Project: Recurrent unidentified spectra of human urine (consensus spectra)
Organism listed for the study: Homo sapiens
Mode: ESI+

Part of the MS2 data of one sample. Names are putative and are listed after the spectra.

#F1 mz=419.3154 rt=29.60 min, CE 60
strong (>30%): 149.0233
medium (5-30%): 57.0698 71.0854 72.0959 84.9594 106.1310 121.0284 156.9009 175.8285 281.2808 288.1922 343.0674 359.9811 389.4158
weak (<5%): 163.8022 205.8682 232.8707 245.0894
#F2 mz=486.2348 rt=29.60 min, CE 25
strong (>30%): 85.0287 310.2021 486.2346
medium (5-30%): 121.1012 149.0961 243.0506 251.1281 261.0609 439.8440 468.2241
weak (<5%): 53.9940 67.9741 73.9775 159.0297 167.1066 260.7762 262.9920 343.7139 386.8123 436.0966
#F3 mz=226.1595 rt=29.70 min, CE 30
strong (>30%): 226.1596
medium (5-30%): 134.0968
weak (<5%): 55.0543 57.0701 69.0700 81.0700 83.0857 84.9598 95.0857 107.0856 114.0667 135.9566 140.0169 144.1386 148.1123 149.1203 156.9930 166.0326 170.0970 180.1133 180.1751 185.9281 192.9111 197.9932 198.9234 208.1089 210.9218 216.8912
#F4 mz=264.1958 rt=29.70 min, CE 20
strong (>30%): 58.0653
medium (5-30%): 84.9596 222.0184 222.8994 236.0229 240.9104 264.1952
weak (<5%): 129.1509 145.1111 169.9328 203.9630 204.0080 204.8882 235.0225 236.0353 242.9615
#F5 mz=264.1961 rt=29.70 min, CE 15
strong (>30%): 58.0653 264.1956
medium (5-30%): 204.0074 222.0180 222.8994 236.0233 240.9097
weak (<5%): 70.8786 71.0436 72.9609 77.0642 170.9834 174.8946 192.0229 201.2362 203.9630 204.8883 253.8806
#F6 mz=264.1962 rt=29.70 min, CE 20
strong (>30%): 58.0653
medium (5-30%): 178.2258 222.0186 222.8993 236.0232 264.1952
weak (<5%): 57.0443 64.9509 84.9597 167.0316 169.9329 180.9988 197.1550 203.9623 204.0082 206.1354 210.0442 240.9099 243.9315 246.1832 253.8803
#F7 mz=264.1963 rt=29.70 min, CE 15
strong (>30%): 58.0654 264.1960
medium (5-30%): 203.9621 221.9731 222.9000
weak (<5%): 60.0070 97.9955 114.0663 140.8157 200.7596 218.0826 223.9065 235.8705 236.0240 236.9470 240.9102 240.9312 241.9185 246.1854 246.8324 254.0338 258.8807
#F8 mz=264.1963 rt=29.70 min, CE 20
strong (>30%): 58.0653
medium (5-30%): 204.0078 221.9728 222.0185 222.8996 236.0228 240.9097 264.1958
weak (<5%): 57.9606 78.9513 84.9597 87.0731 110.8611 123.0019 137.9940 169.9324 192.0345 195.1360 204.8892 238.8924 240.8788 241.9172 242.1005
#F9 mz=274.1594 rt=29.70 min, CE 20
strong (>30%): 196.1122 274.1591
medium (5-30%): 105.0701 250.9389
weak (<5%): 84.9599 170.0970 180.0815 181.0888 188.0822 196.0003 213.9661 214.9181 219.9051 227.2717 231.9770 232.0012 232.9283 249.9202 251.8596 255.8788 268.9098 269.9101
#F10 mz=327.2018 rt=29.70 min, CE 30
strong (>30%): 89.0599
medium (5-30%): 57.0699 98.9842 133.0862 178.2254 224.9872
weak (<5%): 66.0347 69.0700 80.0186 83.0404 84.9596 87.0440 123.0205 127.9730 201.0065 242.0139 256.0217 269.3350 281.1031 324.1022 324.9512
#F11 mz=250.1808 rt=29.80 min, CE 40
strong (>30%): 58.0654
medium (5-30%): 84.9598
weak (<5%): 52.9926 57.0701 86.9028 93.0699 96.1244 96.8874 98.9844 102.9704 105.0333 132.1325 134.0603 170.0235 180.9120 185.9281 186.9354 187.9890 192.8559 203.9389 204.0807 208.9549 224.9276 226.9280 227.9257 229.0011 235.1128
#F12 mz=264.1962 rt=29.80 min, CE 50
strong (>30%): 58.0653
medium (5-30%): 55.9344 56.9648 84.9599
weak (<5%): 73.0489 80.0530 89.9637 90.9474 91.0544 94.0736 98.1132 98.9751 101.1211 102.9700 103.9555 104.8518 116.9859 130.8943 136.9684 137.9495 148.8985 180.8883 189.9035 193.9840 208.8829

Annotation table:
F1 (419.3154): Likely formula C26H42O4 ([M+H]+, ion C26H43O4+).
Peak assignments: 149.0233 = C8H5O3+; 121.0284 = C7H5O2+; 71.0854 = C5H11+; 57.0698 = C4H9+
Ranked candidates for C26H42O4 [M+H]+: 11% Diisononyl phthalate, CC(C)CCCCCCOC(=O)c1ccccc1C(=O)OCCCCCCC(C)C; 5% Octyl decyl phthalate, CCCCCCCCCCOC(=O)c1ccccc1C(=O)OCCCCCCCC; 3% Dinonyl phthalate, CCCCCCCCCOC(=O)c1ccccc1C(=O)OCCCCCCCCC; 81% other
F2 (486.2348): The ion is C23H36NO10+.
Peak assignments: 486.2346 = precursor; 468.2241 = C23H34NO9+ loss of H2O; 310.2021 = C17H28NO4+; 261.0609 = C10H13O8+; 251.1281 = C14H19O4+; 243.0506 = C10H11O7+; 159.0297 = C6H7O5+; 149.0961 = C10H13O+; 121.1012 = C9H13+; 85.0287 = C4H5O2+
F3 (226.1595): The ion is C16H20N+. Likely class: Benzene and substituted derivatives.
Peak assignments: 226.1596 = precursor; 170.0970 = C12H12N+ loss of C4H8; 149.1203 = C10H15N+•; 148.1123 = C10H14N+ loss of C6H6; 134.0968 = C9H12N+ loss of C7H8; 107.0856 = C8H11+; 95.0857 = C7H11+; 83.0857 = C6H11+; 81.0700 = C6H9+; 69.0700 = C5H9+; 57.0701 = C4H9+; 55.0543 = C4H7+
F4 (264.1958): Likely formula C16H25NO2 ([M+H]+, ion C16H26NO2+). (p = 0.92).
Peak assignments: 264.1952 = precursor; 58.0653 = C3H8N+
Ranked candidates for C16H25NO2 [M+H]+: 43% Tramadol, COc1cccc(C2(O)CCCCC2CN(C)C)c1; 11% Desvenlafaxine, CN(C)CC(c1ccc(O)cc1)C1(O)CCCCC1; 5% CC1CCCC(CN(C)C)C1(O)c1cccc(O)c1; 4% CC1CCC(CN(C)C)C(O)(c2cccc(O)c2)C1; 37% other
F5 (264.1961): Likely formula C16H25NO2 ([M+H]+, ion C16H26NO2+). (p = 0.91).
Peak assignments: 264.1956 = precursor; 58.0653 = C3H8N+
Ranked candidates for C16H25NO2 [M+H]+: 43% Tramadol, COc1cccc(C2(O)CCCCC2CN(C)C)c1; 11% Desvenlafaxine, CN(C)CC(c1ccc(O)cc1)C1(O)CCCCC1; 5% CC1CCCC(CN(C)C)C1(O)c1cccc(O)c1; 4% CC1CCC(CN(C)C)C(O)(c2cccc(O)c2)C1; 37% other
F6 (264.1962): Likely formula C16H25NO2 ([M+H]+, ion C16H26NO2+).
Peak assignments: 264.1952 = precursor; 58.0653 = C3H8N+
Ranked candidates for C16H25NO2 [M+H]+: 43% Tramadol, COc1cccc(C2(O)CCCCC2CN(C)C)c1; 11% Desvenlafaxine, CN(C)CC(c1ccc(O)cc1)C1(O)CCCCC1; 5% CC1CCCC(CN(C)C)C1(O)c1cccc(O)c1; 4% CC1CCC(CN(C)C)C(O)(c2cccc(O)c2)C1; 37% other
F7 (264.1963): Likely formula C16H25NO2 ([M+H]+, ion C16H26NO2+). (p = 0.90).
Peak assignments: 264.1960 = precursor; 58.0654 = C3H8N+
Ranked candidates for C16H25NO2 [M+H]+: 42% Tramadol, COc1cccc(C2(O)CCCCC2CN(C)C)c1; 11% Desvenlafaxine, CN(C)CC(c1ccc(O)cc1)C1(O)CCCCC1; 5% CC1CCCC(CN(C)C)C1(O)c1cccc(O)c1; 4% CC1CCC(CN(C)C)C(O)(c2cccc(O)c2)C1; 38% other
F8 (264.1963): Likely formula C16H25NO2 ([M+H]+, ion C16H26NO2+).
Peak assignments: 264.1958 = precursor; 58.0653 = C3H8N+
Ranked candidates for C16H25NO2 [M+H]+: 43% Tramadol, COc1cccc(C2(O)CCCCC2CN(C)C)c1; 11% Desvenlafaxine, CN(C)CC(c1ccc(O)cc1)C1(O)CCCCC1; 5% CC1CCCC(CN(C)C)C1(O)c1cccc(O)c1; 4% CC1CCC(CN(C)C)C(O)(c2cccc(O)c2)C1; 37% other
F9 (274.1594): Likely formula C20H19N ([M+H]+, ion C20H20N+).
Peak assignments: 274.1591 = precursor; 196.1122 = C14H14N+ loss of C6H6; 105.0701 = C8H9+
Ranked candidates for C20H19N [M+H]+: 40% N-phenyl-2-(1-phenylethyl)aniline, CC(c1ccccc1)c1ccccc1Nc1ccccc1; 7% CC(c1ccccc1)c1cccc(-c2ccccc2)c1N (in silico); 53% other
F10 (327.2018): [M+H]+ of C14H30O8: heptaethylene glycol, OCCOCCOCCOCCOCCOCCOCCO. Likely class: Organooxygen compounds.
Peak assignments: 133.0862 = C6H13O3+ (piece *CCOCCOCCO); 89.0599 = C4H9O2+ (piece *CCOCCO); 87.0440 = C4H7O2+; 57.0699 = C4H9+
Ranked candidates for C14H30O8 [M+H]+: 94% heptaethylene glycol, OCCOCCOCCOCCOCCOCCOCCO; 6% other
F11 (250.1808): Likely formula C15H23NO2 ([M+H]+, ion C15H24NO2+).
Peak assignments: 58.0654 = C3H8N+
Ranked candidates for C15H23NO2 [M+H]+: 43% N,O-Desmethyltramadol, CN(C)CC1CCCCC1(O)c1cccc(O)c1; 3% COc1cccc(C2(O)CCCC2CN(C)C)c1; 54% other
F12 (264.1962): Likely formula C16H25NO2 ([M+H]+, ion C16H26NO2+).
Peak assignments: 58.0653 = C3H8N+
Ranked candidates for C16H25NO2 [M+H]+: 29% Tramadol, COc1cccc(C2(O)CCCCC2CN(C)C)c1; 11% Desvenlafaxine, CN(C)CC(c1ccc(O)cc1)C1(O)CCCCC1; 4% CC1CCC(CN(C)C)C(O)(c2cccc(O)c2)C1; 56% other
